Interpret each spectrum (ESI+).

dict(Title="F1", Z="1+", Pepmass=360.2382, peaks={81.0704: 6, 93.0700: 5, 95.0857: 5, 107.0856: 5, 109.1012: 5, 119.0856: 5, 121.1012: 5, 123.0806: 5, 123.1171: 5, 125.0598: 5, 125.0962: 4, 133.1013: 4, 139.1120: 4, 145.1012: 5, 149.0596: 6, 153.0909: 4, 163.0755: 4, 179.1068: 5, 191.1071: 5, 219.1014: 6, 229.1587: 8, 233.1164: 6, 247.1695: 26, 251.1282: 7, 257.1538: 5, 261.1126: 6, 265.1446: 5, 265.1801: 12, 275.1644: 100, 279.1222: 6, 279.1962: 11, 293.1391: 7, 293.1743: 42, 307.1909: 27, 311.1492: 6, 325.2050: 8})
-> C18H34NO6+; most likely C18H30O6 as [M+NH4]+. No structure assigned. Confidence 0.99. It comes off at 490 s.
Fragment ions: 307.1909 C18H27O4+ (loss of 2 H2O + NH3); 293.1743 C17H25O4+ (loss of CH9NO2); 279.1962 C17H27O3+ (loss of CH7NO3); 275.1644 C17H23O3+ (loss of CH11NO3); 265.1801 C16H25O3+ (loss of C2H9NO3); 265.1446 C15H21O4+ (loss of C3H13NO2); 257.1538 C17H21O2+; 247.1695 C16H23O2+; 229.1587 C16H21O+; 191.1071 C12H15O2+; 179.1068 C11H15O2+; 163.0755 C10H11O2+; 153.0909 C9H13O2+; 149.0596 C9H9O2+; 145.1012 C11H13+; 139.1120 C9H15O+; 133.1013 C10H13+; 125.0962 C8H13O+; 125.0598 C7H9O2+; 123.1171 C9H15+; 123.0806 C8H11O+; 121.1012 C9H13+; 119.0856 C9H11+; 109.1012 C8H13+; 107.0856 C8H11+; 95.0857 C7H11+; 93.0700 C7H9+; 81.0704 C6H9+

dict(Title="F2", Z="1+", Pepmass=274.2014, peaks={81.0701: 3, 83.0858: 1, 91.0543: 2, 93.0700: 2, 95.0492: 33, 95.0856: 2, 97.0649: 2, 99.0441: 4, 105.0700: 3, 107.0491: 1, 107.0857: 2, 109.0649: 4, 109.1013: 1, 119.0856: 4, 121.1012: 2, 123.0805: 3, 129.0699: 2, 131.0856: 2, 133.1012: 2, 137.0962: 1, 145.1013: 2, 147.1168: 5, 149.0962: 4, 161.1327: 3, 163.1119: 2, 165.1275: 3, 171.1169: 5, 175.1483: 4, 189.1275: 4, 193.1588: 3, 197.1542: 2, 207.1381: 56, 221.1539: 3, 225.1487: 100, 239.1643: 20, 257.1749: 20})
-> The ion is C14H28NO4+. Confidence 1.00. It comes off at 492 s.
Fragment ions: 257.1749 C14H25O4+ (loss of NH3); 239.1643 C14H23O3+ (loss of H2O + NH3); 225.1487 C13H21O3+ (loss of CH7NO); 207.1381 C13H19O2+ (loss of CH9NO2); 189.1275 C13H17O+ (loss of CH11NO3); 175.1483 C13H19+ (loss of CH9NO4); 171.1169 C13H15+; 147.1168 C11H15+; 109.0649 C7H9O+; 99.0441 C5H7O2+; 95.0492 C6H7O+

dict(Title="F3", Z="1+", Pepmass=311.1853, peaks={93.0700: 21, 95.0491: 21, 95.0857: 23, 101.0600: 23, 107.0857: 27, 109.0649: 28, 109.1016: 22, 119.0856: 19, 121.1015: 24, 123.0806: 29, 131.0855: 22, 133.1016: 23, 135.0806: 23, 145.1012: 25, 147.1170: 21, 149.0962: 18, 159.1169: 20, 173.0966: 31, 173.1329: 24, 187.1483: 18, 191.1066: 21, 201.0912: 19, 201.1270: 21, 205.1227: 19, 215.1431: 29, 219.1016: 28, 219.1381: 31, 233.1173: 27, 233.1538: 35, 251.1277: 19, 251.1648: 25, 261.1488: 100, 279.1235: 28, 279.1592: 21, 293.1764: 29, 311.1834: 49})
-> The ion is C17H27O5+. Confidence 1.00. It comes off at 492 s.
Fragment ions: 311.1834 C17H27O5+ precursor; 279.1592 C16H23O4+ (loss of CH4O); 261.1488 C16H21O3+ (loss of CH6O2); 251.1648 C15H23O3+ (loss of C2H4O2); 251.1277 C14H19O4+ (loss of C3H8O); 233.1538 C15H21O2+ (loss of C2H6O3); 233.1173 C14H17O3+ (loss of C3H10O2); 219.1381 C14H19O2+ (loss of C3H8O3); 215.1431 C15H19O+ (loss of C2H8O4); 205.1227 C13H17O2+; 201.1270 C14H17O+; 191.1066 C12H15O2+; 187.1483 C14H19+; 173.1329 C13H17+; 159.1169 C12H15+; 149.0962 C10H13O+; 147.1170 C11H15+; 145.1012 C11H13+; 135.0806 C9H11O+; 133.1016 C10H13+; 131.0855 C10H11+; 123.0806 C8H11O+; 121.1015 C9H13+; 119.0856 C9H11+; 109.1016 C8H13+; 109.0649 C7H9O+; 107.0857 C8H11+; 101.0600 C5H9O2+; 95.0857 C7H11+; 95.0491 C6H7O+; 93.0700 C7H9+

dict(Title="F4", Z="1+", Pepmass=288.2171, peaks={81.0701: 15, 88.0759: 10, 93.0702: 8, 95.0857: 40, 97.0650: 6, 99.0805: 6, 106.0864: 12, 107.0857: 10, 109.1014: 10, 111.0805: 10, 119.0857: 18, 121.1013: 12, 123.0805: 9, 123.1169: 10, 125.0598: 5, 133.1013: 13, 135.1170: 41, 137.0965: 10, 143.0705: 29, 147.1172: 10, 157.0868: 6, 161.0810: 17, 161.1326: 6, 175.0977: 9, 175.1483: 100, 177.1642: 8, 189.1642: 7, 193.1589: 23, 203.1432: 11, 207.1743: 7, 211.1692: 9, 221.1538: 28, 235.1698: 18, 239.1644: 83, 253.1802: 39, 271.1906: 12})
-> The ion is C15H30NO4+. Confidence 1.00. It comes off at 493 s.
Fragment ions: 271.1906 C15H27O4+ (loss of NH3); 253.1802 C15H25O3+ (loss of H2O + NH3); 239.1644 C14H23O3+ (loss of CH7NO); 235.1698 C15H23O2+ (loss of 2 H2O + NH3); 221.1538 C14H21O2+ (loss of CH9NO2); 211.1692 C13H23O2+ (loss of C2H7NO2); 207.1743 C14H23O+ (loss of CH7NO3); 203.1432 C14H19O+ (loss of CH11NO3); 193.1589 C13H21O+ (loss of C2H9NO3); 189.1642 C14H21+ (loss of CH9NO4); 177.1642 C13H21+; 175.1483 C13H19+; 161.1326 C12H17+; 161.0810 C7H13O4+; 157.0868 C8H13O3+; 147.1172 C11H15+; 143.0705 C7H11O3+; 137.0965 C9H13O+; 135.1170 C10H15+; 133.1013 C10H13+; 125.0598 C7H9O2+; 123.1169 C9H15+; 123.0805 C8H11O+; 121.1013 C9H13+; 119.0857 C9H11+; 111.0805 C7H11O+; 109.1014 C8H13+; 107.0857 C8H11+; 99.0805 C6H11O+; 97.0650 C6H9O+; 95.0857 C7H11+; 93.0702 C7H9+; 81.0701 C6H9+

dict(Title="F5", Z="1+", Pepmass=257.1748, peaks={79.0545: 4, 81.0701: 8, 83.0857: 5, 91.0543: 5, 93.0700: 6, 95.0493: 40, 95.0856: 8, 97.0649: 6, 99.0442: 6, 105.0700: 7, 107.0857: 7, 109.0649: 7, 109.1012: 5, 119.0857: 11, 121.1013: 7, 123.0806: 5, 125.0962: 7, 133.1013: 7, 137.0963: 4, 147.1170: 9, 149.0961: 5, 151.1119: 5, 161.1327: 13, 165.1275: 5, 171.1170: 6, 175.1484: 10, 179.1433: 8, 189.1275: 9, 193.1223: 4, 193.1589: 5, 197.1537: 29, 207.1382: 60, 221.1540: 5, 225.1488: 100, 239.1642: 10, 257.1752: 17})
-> The ion is C14H25O4+. Confidence 1.00. Possibly an in-source product of F2. It comes off at 493 s.
Fragment ions: 257.1752 C14H25O4+ precursor; 239.1642 C14H23O3+ (loss of H2O); 225.1488 C13H21O3+ (loss of CH4O); 221.1540 C14H21O2+ (loss of 2 H2O); 207.1382 C13H19O2+ (loss of CH6O2); 197.1537 C12H21O2+ (loss of C2H4O2); 193.1589 C13H21O+ (loss of CH2O2 + H2O); 189.1275 C13H17O+ (loss of CH8O3); 179.1433 C12H19O+ (loss of C2H6O3); 175.1484 C13H19+ (loss of CH6O4); 171.1170 C13H15+ (loss of CH10O4); 165.1275 C11H17O+ (loss of C3H8O3); 161.1327 C12H17+ (loss of C2H8O4); 151.1119 C10H15O+; 147.1170 C11H15+; 133.1013 C10H13+; 125.0962 C8H13O+; 123.0806 C8H11O+; 121.1013 C9H13+; 119.0857 C9H11+; 109.1012 C8H13+; 109.0649 C7H9O+; 107.0857 C8H11+; 105.0700 C8H9+; 99.0442 C5H7O2+; 97.0649 C6H9O+; 95.0856 C7H11+; 95.0493 C6H7O+; 93.0700 C7H9+; 91.0543 C7H7+; 83.0857 C6H11+; 81.0701 C6H9+

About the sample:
MS platform: Q Exactive
Preparation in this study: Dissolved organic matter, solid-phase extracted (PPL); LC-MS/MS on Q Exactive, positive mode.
Material: dissolved organic matter
Method: Q Exactive, positive mode, MS2
Study: DOM Interlab-LCMS Lab1
Tags: DOM, Interlab compariso
Repository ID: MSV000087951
